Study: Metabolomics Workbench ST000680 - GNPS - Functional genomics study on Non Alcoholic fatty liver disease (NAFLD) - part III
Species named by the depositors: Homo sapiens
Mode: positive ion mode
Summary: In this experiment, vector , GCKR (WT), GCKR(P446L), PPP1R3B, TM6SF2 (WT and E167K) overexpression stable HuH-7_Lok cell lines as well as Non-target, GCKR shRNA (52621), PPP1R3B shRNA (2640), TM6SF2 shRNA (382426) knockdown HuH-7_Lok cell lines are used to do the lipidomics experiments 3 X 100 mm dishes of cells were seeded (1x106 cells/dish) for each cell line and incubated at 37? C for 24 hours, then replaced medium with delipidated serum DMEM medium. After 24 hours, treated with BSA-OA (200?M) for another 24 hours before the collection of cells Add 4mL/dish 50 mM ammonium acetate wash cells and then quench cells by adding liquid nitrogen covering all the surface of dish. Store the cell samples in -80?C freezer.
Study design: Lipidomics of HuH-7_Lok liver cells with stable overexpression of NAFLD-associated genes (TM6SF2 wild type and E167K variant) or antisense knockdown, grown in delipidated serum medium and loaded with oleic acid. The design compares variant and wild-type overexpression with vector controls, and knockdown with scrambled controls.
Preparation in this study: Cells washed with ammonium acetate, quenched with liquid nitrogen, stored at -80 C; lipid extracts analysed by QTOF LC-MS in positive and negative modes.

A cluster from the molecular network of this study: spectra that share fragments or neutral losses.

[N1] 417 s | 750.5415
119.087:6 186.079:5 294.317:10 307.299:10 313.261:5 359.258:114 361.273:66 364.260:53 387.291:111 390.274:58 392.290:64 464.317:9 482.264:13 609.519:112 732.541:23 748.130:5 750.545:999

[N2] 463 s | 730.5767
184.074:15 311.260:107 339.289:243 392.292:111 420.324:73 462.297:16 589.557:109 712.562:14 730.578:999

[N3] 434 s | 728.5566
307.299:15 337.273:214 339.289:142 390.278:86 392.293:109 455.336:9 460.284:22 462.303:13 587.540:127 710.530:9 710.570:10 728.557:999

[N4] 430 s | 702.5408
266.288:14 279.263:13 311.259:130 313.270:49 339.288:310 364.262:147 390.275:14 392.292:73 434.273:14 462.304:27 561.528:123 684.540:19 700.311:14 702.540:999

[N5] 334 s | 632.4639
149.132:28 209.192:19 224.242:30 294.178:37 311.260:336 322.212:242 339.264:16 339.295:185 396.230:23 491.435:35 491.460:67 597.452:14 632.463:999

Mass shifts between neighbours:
N4 to N2: +28.036, +C2H4
N4 to N1: +48.001, +C4
N4 to N3: +26.016, +C2H2
N5 to N4: +70.077, +C5H10

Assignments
N4: Ion C39H77NO7P+, likely [M+H]+ of C39H76NO7P; structure open.
N2: Ion formula C41H81NO7P+; adduct and structure open. Class: Glycerophospholipids.
N1: Lipid PE O-38:6 (C43H76NO7P, [M+H]+); chains and positions are not fixed.
N3: Ion C41H79NO7P+, likely [M+H]+ of C41H78NO7P; structure open. Class: Glycerophospholipids.
N5: Ion formula C34H67NO7P+; adduct and structure open.
